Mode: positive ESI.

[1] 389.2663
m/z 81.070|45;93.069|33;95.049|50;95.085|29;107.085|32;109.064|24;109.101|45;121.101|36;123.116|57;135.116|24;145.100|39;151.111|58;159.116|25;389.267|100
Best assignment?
Ion formula C24H37O4+; adduct and structure open. Retention time: 10.1 min.

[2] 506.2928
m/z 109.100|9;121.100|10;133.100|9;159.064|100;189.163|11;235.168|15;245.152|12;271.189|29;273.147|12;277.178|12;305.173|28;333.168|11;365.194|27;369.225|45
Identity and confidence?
Ion C24H44NO10+, likely [M+NH4]+ of C24H40O10; structure open. Retention time: 10.0 min.

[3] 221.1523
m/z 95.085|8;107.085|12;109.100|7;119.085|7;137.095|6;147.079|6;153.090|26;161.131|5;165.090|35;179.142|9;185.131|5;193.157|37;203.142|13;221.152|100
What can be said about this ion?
Ion C14H21O2+, likely [M+H]+ of C14H20O2; structure open. Retention time: 10.4 min.

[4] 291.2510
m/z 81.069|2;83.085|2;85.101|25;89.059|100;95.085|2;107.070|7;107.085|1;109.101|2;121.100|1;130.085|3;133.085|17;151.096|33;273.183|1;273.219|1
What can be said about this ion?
Ion C16H35O4+, likely [M+H]+ of C16H34O4; structure open. Likely class: Organooxygen compounds. Retention time: 10.2 min.
Structure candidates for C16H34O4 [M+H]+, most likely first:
  2-[2-(2-decoxyethoxy)ethoxy]ethanol, CCCCCCCCCCOCCOCCOCCO 30%
  2-[2-[2-(8-methylnonoxy)ethoxy]ethoxy]ethanol, CC(C)CCCCCCCOCCOCCOCCO 16%
  2-[2-[2-(7-methylnonoxy)ethoxy]ethoxy]ethanol, CCC(C)CCCCCCOCCOCCOCCO 6%
  2-[2-[2-(3-methylnonoxy)ethoxy]ethoxy]ethanol, CCCCCCC(C)CCOCCOCCOCCO 6%
  none of these 42%

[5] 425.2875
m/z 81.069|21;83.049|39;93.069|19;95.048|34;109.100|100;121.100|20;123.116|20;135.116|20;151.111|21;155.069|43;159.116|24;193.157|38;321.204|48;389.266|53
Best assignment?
Ion formula C24H41O6+; adduct and structure open. Retention time: 10.1 min.

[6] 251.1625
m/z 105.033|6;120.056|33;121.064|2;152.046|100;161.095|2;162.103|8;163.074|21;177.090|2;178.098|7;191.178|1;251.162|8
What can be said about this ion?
Ion formula C15H23O3+; adduct and structure open. Retention time: 10.4 min.

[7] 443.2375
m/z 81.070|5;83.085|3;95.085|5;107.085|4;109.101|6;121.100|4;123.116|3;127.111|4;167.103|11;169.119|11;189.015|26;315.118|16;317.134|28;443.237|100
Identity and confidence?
Ion C24H36NaO6+, likely [M+Na]+ of C24H36O6; structure open. Retention time: 10.2 min.

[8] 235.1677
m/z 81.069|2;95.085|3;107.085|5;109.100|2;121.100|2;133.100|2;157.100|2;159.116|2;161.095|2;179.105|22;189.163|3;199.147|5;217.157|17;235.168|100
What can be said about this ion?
[M+H]+ of C15H22O2: Valerenic acid, CC(=CC1CCC(C)C2CCC(C)=C12)C(=O)O. Retention time: 10.2 min.
Structure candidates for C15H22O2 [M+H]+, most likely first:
  Valerenic acid, CC(=CC1CCC(C)C2CCC(C)=C12)C(=O)O 100%
  none of these 0%

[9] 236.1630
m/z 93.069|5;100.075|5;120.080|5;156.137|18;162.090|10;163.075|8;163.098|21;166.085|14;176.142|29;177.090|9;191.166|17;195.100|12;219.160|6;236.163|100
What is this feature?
Ion C14H22NO2+, likely [M+H]+ of C14H21NO2; structure open. Retention time: 10.4 min.

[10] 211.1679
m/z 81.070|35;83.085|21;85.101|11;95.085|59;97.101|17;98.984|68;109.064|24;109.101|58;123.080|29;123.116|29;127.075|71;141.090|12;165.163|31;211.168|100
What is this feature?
Ion C13H23O2+, likely [M+H]+ of C13H22O2; structure open. Retention time: 10.0 min.

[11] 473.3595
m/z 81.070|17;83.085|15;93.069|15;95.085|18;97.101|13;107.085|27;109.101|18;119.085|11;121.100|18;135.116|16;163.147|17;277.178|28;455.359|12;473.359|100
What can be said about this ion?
Ion formula C30H49O4+; adduct and structure open. Retention time: 10.1 min.

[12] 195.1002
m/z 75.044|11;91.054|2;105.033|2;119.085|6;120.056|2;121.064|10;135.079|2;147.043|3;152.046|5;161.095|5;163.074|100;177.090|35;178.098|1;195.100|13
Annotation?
Ion formula C11H15O3+; adduct and structure open. Retention time: 10.3 min.

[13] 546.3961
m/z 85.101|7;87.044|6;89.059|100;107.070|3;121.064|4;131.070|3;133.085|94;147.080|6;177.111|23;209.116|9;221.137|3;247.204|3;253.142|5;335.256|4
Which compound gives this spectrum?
Ion C29H56NO8+, likely [M+NH4]+ of C29H52O8; structure open. Likely class: Benzene and substituted derivatives. Retention time: 10.2 min.
Structure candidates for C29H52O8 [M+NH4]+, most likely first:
  CCCCCCC(C)(C)c1ccc(OCCOCCOCCOCCOCCOCCOCCO)cc1 31%
  CCCCCCCCCc1ccc(OCCOCCOCCOCCOCCOCCOCCO)cc1 23%
  none of these 46%

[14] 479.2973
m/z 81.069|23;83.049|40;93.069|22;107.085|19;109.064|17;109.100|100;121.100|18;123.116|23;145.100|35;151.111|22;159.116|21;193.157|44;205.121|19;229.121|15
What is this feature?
Ion formula C27H43O7+; adduct and structure open. Retention time: 10.1 min.

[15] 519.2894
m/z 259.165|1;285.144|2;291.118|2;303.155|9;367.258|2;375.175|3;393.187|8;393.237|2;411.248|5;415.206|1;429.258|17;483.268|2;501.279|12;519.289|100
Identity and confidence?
Ion C27H44NaO8+, likely [M+Na]+ of C27H44O8; structure open. Retention time: 10.1 min.

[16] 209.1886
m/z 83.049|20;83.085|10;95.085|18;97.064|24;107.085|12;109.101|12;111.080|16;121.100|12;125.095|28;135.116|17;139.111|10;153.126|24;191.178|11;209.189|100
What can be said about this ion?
Ion formula C14H25O+; adduct and structure open. Retention time: 10.3 min.

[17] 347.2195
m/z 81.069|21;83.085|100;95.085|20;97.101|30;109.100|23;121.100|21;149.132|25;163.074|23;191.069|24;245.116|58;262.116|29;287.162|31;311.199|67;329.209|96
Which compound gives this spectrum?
Ion formula C21H31O4+; adduct and structure open. Retention time: 10.4 min.

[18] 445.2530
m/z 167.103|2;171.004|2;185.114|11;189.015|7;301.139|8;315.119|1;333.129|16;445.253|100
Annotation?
Ion C24H38NaO6+, likely [M+Na]+ of C24H38O6; structure open. Retention time: 10.3 min.

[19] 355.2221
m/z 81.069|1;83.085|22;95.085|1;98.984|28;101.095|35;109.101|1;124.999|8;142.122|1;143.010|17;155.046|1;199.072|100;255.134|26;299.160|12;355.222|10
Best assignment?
Ion C16H36O6P+, likely [M+H]+ of C16H35O6P; structure open. Likely class: Organic phosphoric acids and derivatives. Retention time: 10.2 min.
Structure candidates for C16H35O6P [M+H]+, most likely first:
  CCCCOCCOP(=O)(OCCCC)OCCOCCCC (in silico) 22%
  none of these 78%

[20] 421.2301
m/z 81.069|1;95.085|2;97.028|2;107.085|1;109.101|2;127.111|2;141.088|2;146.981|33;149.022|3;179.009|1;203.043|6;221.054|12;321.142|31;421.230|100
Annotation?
Ion formula C18H39NaO7P+; adduct and structure open. Likely class: Organic phosphoric acids and derivatives. Retention time: 10.4 min.

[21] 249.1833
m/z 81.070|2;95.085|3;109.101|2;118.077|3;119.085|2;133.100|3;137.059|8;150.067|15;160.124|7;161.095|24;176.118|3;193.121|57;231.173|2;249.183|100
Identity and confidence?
Ion formula C16H25O2+; adduct and structure open. Retention time: 10.2 min.

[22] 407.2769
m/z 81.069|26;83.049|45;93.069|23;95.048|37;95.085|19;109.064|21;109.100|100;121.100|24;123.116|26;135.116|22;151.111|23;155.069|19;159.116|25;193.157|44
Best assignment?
Ion formula C24H39O5+; adduct and structure open. Retention time: 10.0 min.

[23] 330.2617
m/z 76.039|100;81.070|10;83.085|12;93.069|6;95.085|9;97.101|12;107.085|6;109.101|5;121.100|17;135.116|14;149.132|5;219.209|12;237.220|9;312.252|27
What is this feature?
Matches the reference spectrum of 3-hydroxyhexadecanoyl glycine. Formula C18H35NO4, ion [M+H]+, structure CCCCCCCCCCCCCC(O)CC(=O)NCC(=O)O. The spectrum does not place double bonds or branches. Retention time: 10.3 min.

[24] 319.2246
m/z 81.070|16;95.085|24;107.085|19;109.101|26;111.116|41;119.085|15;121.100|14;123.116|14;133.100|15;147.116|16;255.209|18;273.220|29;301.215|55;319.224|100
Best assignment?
Ion formula C20H31O3+; adduct and structure open. Retention time: 10.4 min.

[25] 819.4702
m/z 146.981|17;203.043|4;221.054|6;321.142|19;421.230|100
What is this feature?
Ion formula C36H78NaO14P2+; adduct and structure open. Likely class: Organic phosphoric acids and derivatives. Retention time: 10.3 min.

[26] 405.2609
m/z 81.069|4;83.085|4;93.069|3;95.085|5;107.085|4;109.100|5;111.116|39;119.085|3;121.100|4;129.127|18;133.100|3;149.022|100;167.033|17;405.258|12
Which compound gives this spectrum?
Ion formula C24H37O5+; adduct and structure open. Retention time: 10.0 min.

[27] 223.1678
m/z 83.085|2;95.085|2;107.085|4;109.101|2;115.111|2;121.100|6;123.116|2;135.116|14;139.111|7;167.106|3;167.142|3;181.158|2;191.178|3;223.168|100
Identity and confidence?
Ion C14H23O2+, likely [M+H]+ of C14H22O2; structure open. Retention time: 10.3 min.

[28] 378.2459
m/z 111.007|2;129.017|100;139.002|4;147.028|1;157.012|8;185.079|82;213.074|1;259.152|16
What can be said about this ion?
Putatively Tributyl citrate (C18H32O7, [M+NH4]+): CCCCOC(=O)CC(O)(CC(=O)OCCCC)C(=O)OCCCC. Retention time: 10.5 min.

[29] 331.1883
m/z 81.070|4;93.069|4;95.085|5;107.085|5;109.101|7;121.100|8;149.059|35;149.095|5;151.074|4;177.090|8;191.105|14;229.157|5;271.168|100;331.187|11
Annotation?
Ion formula C20H27O4+; adduct and structure open. Retention time: 10.3 min.

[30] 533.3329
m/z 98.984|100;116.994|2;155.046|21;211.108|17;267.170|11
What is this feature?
Ion formula C24H55O8P2+; adduct and structure open. Likely class: Organic phosphoric acids and derivatives. Retention time: 10.1 min.
Structure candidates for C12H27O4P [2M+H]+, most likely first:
  Tributyl phosphate, CCCCOP(=O)(OCCCC)OCCCC 30%
  Triisobutyl phosphate, CC(C)COP(=O)(OCC(C)C)OCC(C)C 9%
  none of these 61%

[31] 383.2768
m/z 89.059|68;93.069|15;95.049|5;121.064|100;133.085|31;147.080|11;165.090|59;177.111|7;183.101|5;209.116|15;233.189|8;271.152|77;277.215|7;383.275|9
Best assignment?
Ion formula C22H39O5+; adduct and structure open. Likely class: Benzene and substituted derivatives. Retention time: 10.3 min.

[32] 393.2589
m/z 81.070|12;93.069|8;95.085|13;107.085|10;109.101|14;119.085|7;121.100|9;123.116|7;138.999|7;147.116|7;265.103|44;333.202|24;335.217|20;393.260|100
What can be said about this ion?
Ion formula C21H38NaO5+; adduct and structure open. May be an in-source fragment. Retention time: 10.0 min.

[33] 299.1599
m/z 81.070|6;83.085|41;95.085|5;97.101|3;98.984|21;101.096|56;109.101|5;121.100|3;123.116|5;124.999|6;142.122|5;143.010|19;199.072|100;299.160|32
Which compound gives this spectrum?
Level 3: C12H27O6P | [M+H]+ | Bis(2-butoxyethyl) hydrogen phosphate or isomer | C(COP(=O)(O)OCCOCCCC)OCCCC. Retention time: 10.3 min.

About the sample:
Source given for the study: environmental samples
Mass spectrometer: Q Exactive
Study design: Non-targeted metabolomics of solid-phase extracted dissolved organic matter from seawater and sea spray aerosol produced in a marine aerosol reactor tank during induced phytoplankton blooms. Samples come from several bloom stages and blanks.
Preparation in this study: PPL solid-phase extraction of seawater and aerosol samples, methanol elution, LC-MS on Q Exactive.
Time: bloom 2A
Extract: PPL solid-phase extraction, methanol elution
Data set: IIN - MART2018 Sea Spray Aerosol
Tags: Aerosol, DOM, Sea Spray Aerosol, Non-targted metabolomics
